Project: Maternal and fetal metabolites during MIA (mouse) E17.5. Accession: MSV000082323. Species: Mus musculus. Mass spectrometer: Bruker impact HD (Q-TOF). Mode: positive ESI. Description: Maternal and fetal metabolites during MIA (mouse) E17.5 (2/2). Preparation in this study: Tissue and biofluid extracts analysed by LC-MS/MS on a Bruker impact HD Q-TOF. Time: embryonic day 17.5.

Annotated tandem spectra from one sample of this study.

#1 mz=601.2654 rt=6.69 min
HIGH, >20%: m/z 299.137 [C17H19N2O3+]	300.141
MID, 5-20%: m/z 271.144 [C16H19N2O2+]	285.122 [C16H17N2O3+]	303.132 [C16H19N2O4+]	601.263 [C33H37N4O7+ (precursor)]
LOW, <5%: m/z 240.126	243.114	257.129	301.151
Call: The ion is C33H37N4O7+. Class: Tetrapyrroles and derivatives. (p = 0.95)

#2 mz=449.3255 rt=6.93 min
HIGH, >20%: m/z 413.303 [C27H41O3+ (loss of 2 H2O)]	414.311 [C27H42O3+•]	431.316	432.316
MID, 5-20%: m/z 135.116 [C10H15+]	173.132 [C13H17+]	213.167	285.181	362.159	395.294 [C27H39O2+ (loss of 3 H2O)]
Call: The ion is C27H45O5+. (p = 0.99)

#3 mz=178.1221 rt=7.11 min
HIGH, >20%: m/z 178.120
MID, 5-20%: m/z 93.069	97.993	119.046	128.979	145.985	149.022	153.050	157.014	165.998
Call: Unassigned.

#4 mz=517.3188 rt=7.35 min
HIGH, >20%: m/z 463.287 [C27H43O4S+ (loss of 3 H2O)]	464.291	481.298 [C27H45O5S+ (loss of 2 H2O)]	482.300
MID, 5-20%: m/z 213.165 [C13H25S+]	239.176	365.321 [C24H45S+ (loss of C3H4O7)]	383.331 [C24H47OS+ (loss of C3H2O6)]	465.292	483.298
Call: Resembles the [M+H]+ spectrum of 5beta-Cholestane-3alpha,7alpha,12alpha,26-tetrol (CC(CO)CCCC(C)C1CCC2C3C(O)CC4CC(O)CCC4(C)C3CC(O)C12C, m/z 437.3625); the precursor differs by +O3S. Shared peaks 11, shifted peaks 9. Likely C27H48O7S, observed as [M+H]+. Treat the relationship as a lead only.

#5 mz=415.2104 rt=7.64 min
HIGH, >20%: m/z 119.084 [C9H11+]
MID, 5-20%: m/z 75.042	120.089	135.076	137.127	193.194 [C14H25+]	211.203	281.144	376.914	415.206 [C24H31O6+ (precursor)]
Call: The ion is C24H31O6+. (p = 0.95)

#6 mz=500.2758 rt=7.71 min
HIGH, >20%: m/z 359.258	360.258	500.269 [C25H43NO7P+ (precursor)]
MID, 5-20%: m/z 131.082	135.116 [C10H15+]	145.103	215.179 [C16H23+]	413.996	414.323	472.736
Call: LPE 20:5, C25H42NO7P, [M+H]+; lysophosphatidylethanolamine by its class-specific fragments.

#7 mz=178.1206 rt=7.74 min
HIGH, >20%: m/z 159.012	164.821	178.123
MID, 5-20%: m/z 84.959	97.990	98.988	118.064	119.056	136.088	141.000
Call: Unknown.

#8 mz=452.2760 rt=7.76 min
HIGH, >20%: m/z 311.258 [C19H35O3+ (loss of C2H8NO4P)]
MID, 5-20%: m/z 312.263	452.275 [C21H43NO7P+ (precursor)]
LOW, <5%: m/z 97.099	101.057	135.116	149.130	280.259	313.273 [C19H37O3+ (loss of C2H6NO4P)]	412.106
Call: LPE 16:1, C21H42NO7P, [M+H]+; lysophosphatidylethanolamine by its class-specific fragments. The chain is known only by its carbons and double bonds.

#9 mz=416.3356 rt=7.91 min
HIGH, >20%: m/z 85.028 [C4H5O2+]	416.337 [C23H46NO5+ (precursor)]
MID, 5-20%: m/z 119.084 [C9H11+]
LOW, <5%: m/z 120.090	135.079 [C9H11O+]	135.115	144.102	145.049 [C6H9O4+]	281.137	339.249
Call: [M+H]+ of CAR 16:0;O, C23H45NO5 (rule-based lipid annotation).

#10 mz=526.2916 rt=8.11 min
HIGH, >20%: m/z 385.272 [C25H37O3+ (loss of C2H8NO4P)]	386.276	526.294 [C27H45NO7P+ (precursor)]
MID, 5-20%: m/z 91.052	133.100 [C10H13+]	173.132 [C13H17+]	389.295	524.280
LOW, <5%: m/z 95.085 [C7H11+]	524.360
Call: Lipid: LPE 22:6 (C27H44NO7P, [M+H]+). The chain is known only by its carbons and double bonds.

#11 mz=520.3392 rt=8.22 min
HIGH, >20%: m/z 104.106 [C5H14NO+]	184.072 [C5H15NO4P+]	520.339 [C26H51NO7P+ (precursor)]
MID, 5-20%: m/z 502.329 [C26H49NO6P+ (loss of H2O)]
LOW, <5%: m/z 86.097	105.108	124.999 [C2H6O4P+]	185.076	258.110 [C15H16NO3+]	337.271
Call: Level 3: LPC 18:2 | C26H50NO7P | [M+H]+. Double-bond position and branching are not determined.

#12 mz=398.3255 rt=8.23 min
HIGH, >20%: m/z 85.028 [C4H5O2+]	398.326 [C23H44NO4+ (precursor)]
LOW, <5%: m/z 86.031	137.133	144.101 [C7H14NO2+]	219.210 [C16H27+ (loss of C7H17NO4)]	237.218	269.171	339.252 [C20H35O4+ (loss of C3H9N)]	379.314
Call: Fragments are those of a acylcarnitine. Mass fits CAR 16:1, C23H43NO4, as [M+H]+. Double-bond position and branching are not determined.

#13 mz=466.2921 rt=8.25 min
HIGH, >20%: m/z 325.272 [C20H37O3+ (loss of C2H8NO4P)]	466.292 [C22H45NO7P+ (precursor)]
MID, 5-20%: m/z 145.022	173.019 [C3H10O6P+]	294.277 [C19H36NO+ (loss of C3H9O6P)]	311.256 [C19H35O3+ (loss of C3H10NO4P)]	318.102	326.276	405.233	448.283
Call: Level 3: LPE 17:1 | C22H44NO7P | [M+H]+.

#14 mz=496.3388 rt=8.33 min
HIGH, >20%: m/z 184.072 [C5H15NO4P+]	496.339 [C24H51NO7P+ (precursor)]
MID, 5-20%: m/z 185.075
LOW, <5%: m/z 86.095	124.999	223.074	313.276	478.328
Call: The ion is C24H51NO7P+. Class: Glycerophospholipids. (p = 0.99)

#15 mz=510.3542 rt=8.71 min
HIGH, >20%: m/z 184.072 [C5H15NO4P+]	510.352 [C25H53NO7P+ (precursor)]
MID, 5-20%: m/z 86.096 [C5H12N+]	104.106 [C5H14NO+]	124.998	327.287 [C20H39O3+ (loss of C5H14NO4P)]	337.274	405.720	507.289	508.285
Call: [M+H]+ of LPC 17:0, C25H52NO7P (rule-based lipid annotation). The spectrum gives chain length, not branching or attachment site.

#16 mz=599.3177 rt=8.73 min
HIGH, >20%: m/z 339.289 [C21H39O3+]	581.307 [C27H50O11P+ (loss of H2O)]
MID, 5-20%: m/z 155.010 [C3H8O5P+]	184.072	335.072 [C9H20O11P+]	340.293	582.312	596.372	597.374
LOW, <5%: m/z 563.301
Call: Likely formula C27H51O12P ([M+H]+, ion C27H52O12P+). Class: Glycerophospholipids. (p = 0.95)

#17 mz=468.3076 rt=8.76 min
HIGH, >20%: m/z 327.288 [C20H39O3+ (loss of C2H8NO4P)]	450.299	466.329	468.309 [C22H47NO7P+ (precursor)]
MID, 5-20%: m/z 328.293	423.281	448.316	451.294
LOW, <5%: m/z 155.012	296.293
Call: LPE 17:0, C22H46NO7P, [M+H]+; lysophosphatidylethanolamine by its class-specific fragments.

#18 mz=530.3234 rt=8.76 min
HIGH, >20%: m/z 389.303 [C25H41O3+ (loss of C2H8NO4P)]	411.023	530.326 [C27H49NO7P+ (precursor)]
MID, 5-20%: m/z 145.107	173.020 [C3H10O6P+]	216.060	229.199	390.308	512.310 [C27H47NO6P+ (loss of H2O)]	513.331
Call: Formula only (level 4): ion C27H49NO7P+; adduct uncertain.

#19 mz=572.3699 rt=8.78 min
HIGH, >20%: m/z 184.073 [C5H15NO4P+]	572.370 [C30H55NO7P+ (precursor)]
MID, 5-20%: m/z 104.106 [C5H14NO+]	124.998
LOW, <5%: m/z 105.108	166.060	185.077	258.110	521.257	554.353
Call: Lipid: LPC 22:4 (C30H54NO7P, [M+H]+).

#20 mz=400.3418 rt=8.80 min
HIGH, >20%: m/z 400.341 [C23H46NO4+ (precursor)]
MID, 5-20%: m/z 85.028 [C4H5O2+]	341.268 [C20H37O4+ (loss of C3H9N)]
LOW, <5%: m/z 101.095	144.102 [C7H14NO2+]	199.073	239.234	299.160	300.164	342.269
Call: Fragments are those of a acylcarnitine. Mass fits CAR 16:0, C23H45NO4, as [M+H]+.

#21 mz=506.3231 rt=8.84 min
HIGH, >20%: m/z 104.106 [C5H14NO+]	184.072 [C5H15NO4P+]	506.325 [C25H49NO7P+ (precursor)]
MID, 5-20%: m/z 124.999 [C2H6O4P+]	327.291	365.305
LOW, <5%: m/z 86.094	166.062 [C5H13NO3P+]	258.108 [C8H21NO6P+]	366.307
Call: The ion is C25H49NO7P+. Class: Glycerophospholipids. (p = 1.00)

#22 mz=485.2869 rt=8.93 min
HIGH, >20%: m/z 313.272 [C19H37O3+ (loss of C3H9O6P)]	314.276
MID, 5-20%: m/z 155.008	449.268	467.275
LOW, <5%: m/z 98.984	247.060	315.277	393.242	450.265
Call: C22H45O9P, seen as [M+H]+: LPG 16:0. The spectrum gives chain length, not branching or attachment site. Class: lysophosphatidylglycerol.

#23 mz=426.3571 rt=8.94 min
HIGH, >20%: m/z 426.357 [C25H48NO4+ (precursor)]
MID, 5-20%: m/z 85.027 [C4H5O2+]
LOW, <5%: m/z 86.029	121.099	144.101 [C7H14NO2+]	149.132 [C11H17+]	265.252 [C18H33O+ (loss of C7H15NO3)]	269.170	367.282 [C22H39O4+ (loss of C3H9N)]	368.289
Call: acylcarnitine; CAR 18:1; C25H47NO4; [M+H]+. The chain is known only by its carbons and double bonds.

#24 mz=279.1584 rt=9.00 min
HIGH, >20%: m/z 149.022 [C8H5O3+ (loss of C8H18O)]
MID, 5-20%: m/z 136.929	150.027	205.088
LOW, <5%: m/z 167.039	168.984	176.109	206.087	216.911	254.015
Call: Likely formula C16H22O4 ([M+H]+, ion C16H23O4+). (p = 0.98).
Chance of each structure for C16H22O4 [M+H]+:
- Dibutyl phthalate, CCCCOC(=O)c1ccccc1C(=O)OCCCC (0.09)
- Butyl isobutyl phthalate, CCCCOC(=O)c1ccccc1C(=O)OCC(C)C (0.03)
- not listed (0.88)

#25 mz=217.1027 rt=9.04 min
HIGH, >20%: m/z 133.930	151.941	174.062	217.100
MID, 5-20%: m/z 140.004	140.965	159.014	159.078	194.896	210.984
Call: No confident match or formula.

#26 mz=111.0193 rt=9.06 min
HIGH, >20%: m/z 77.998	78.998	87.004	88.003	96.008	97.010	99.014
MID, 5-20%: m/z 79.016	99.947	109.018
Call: Unknown.

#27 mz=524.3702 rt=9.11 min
HIGH, >20%: m/z 184.072 [C5H15NO4P+]	341.304 [C21H41O3+ (loss of C5H14NO4P)]	524.370 [C26H55NO7P+ (precursor)]
MID, 5-20%: m/z 342.307
LOW, <5%: m/z 125.000	185.075	285.283	354.300	506.358	508.303
Call: The ion is C26H55NO7P+. Class: Glycerophospholipids. (p = 1.00)

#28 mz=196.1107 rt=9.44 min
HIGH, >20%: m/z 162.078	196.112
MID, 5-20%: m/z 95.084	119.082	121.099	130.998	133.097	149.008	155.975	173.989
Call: No annotation.

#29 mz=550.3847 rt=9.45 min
HIGH, >20%: m/z 104.105 [C5H14NO+]	184.073 [C5H15NO4P+]	367.320 [C23H43O3+ (loss of C5H14NO4P)]	548.297	550.387 [C28H57NO7P+ (precursor)]
MID, 5-20%: m/z 368.328 [C26H42N+ (loss of C2H15O7P)]	443.253	461.266	532.385	547.363
Call: Level 3: LPC 20:1 | C28H56NO7P | [M+H]+.

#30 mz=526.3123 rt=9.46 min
HIGH, >20%: m/z 184.072 [C5H15NO4P+]	341.304 [C21H41O3+ (loss of C3H8NO6P)]	524.369	526.311 [C24H49NO9P+ (precursor)]
MID, 5-20%: m/z 104.105	106.049 [C3H8NO3+]	342.312	354.302	421.271 [C21H42O6P+ (loss of C3H7NO3)]	508.306
Call: Lipid LPS 18:0 (C24H48NO9P, [M+H]+); chains and positions are not fixed. (p = 0.91)

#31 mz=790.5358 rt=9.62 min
HIGH, >20%: m/z 184.071 [C5H15NO4P+]	649.519 [C39H72NO4P+•]	650.520	786.603	787.609	790.540 [C45H77NO8P+ (precursor)]
MID, 5-20%: m/z 617.550	787.520	788.546	788.608
Call: The ion is C45H77NO8P+. Class: Glycerophospholipids. (p = 0.98)

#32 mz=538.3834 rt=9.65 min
HIGH, >20%: m/z 184.072 [C5H15NO4P+]	538.386 [C27H57NO7P+ (precursor)]
MID, 5-20%: m/z 104.106 [C5H14NO+]	124.998	371.259	371.771	372.763	395.309	535.897
LOW, <5%: m/z 136.060 [C4H10NO4+]
Call: [M+H]+ of LPC 19:0, C27H56NO7P (rule-based lipid annotation). The spectrum gives chain length, not branching or attachment site.

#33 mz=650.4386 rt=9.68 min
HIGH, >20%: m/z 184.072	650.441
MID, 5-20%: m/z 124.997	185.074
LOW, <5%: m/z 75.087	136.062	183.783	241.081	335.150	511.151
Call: No confident match or formula.

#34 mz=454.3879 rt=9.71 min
HIGH, >20%: m/z 454.388 [C27H52NO4+ (precursor)]
MID, 5-20%: m/z 85.027 [C4H5O2+]
LOW, <5%: m/z 86.030	97.102	144.101 [C7H14NO2+]	167.143	255.157	395.316	396.314
Call: Lipid: CAR 20:1 (C27H51NO4, [M+H]+).

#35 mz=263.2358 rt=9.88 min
HIGH, >20%: m/z 263.236 [C18H31O+ (precursor)]
MID, 5-20%: m/z 81.070 [C6H9+ (loss of C12H22O)]	95.085 [C7H11+ (loss of C11H20O)]	107.086 [C8H11+ (loss of C10H20O)]	109.100 [C8H13+ (loss of C10H18O)]	135.116 [C10H15+ (loss of C8H16O)]	175.148 [C13H19+ (loss of C5H12O)]	179.179 [C13H23+ (loss of C5H8O)]	245.226 [C18H29+ (loss of H2O)]
LOW, <5%: m/z 121.100 [C9H13+ (loss of C9H18O)]
Call: The ion is C18H31O+. Class: Fatty Acyls. May be an in-source fragment. (p = 1.00)

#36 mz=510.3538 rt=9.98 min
HIGH, >20%: m/z 341.303 [C21H41O3+ (loss of C4H12NO4P)]	369.335 [C23H45O3+ (loss of C2H8NO4P)]	510.352 [C25H53NO7P+ (precursor)]
MID, 5-20%: m/z 155.009 [C3H8O5P+]	338.336	362.261	370.336	371.258	492.341 [C25H51NO6P+ (loss of H2O)]	495.310
Call: [M+H]+ of LPE 20:0, C25H52NO7P (rule-based lipid annotation).

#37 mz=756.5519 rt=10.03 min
HIGH, >20%: m/z 184.072 [C5H15NO4P+]	756.554 [C42H79NO8P+ (precursor)]
MID, 5-20%: m/z 185.075	390.301	753.553
LOW, <5%: m/z 86.096	125.001	195.002	364.258	389.304 [C25H41O3+]
Call: [M+H]+ of PC 34:3, C42H78NO8P (rule-based lipid annotation).

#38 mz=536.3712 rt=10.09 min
HIGH, >20%: m/z 395.350 [C25H47O3+ (loss of C2H8NO4P)]	536.370 [C27H55NO7P+ (precursor)]
MID, 5-20%: m/z 364.357 [C24H46NO+ (loss of C3H9O6P)]	371.773	396.355	518.363	519.367
LOW, <5%: m/z 136.063	411.289	473.311
Call: Lipid: LPE 22:1 (C27H54NO7P, [M+H]+).
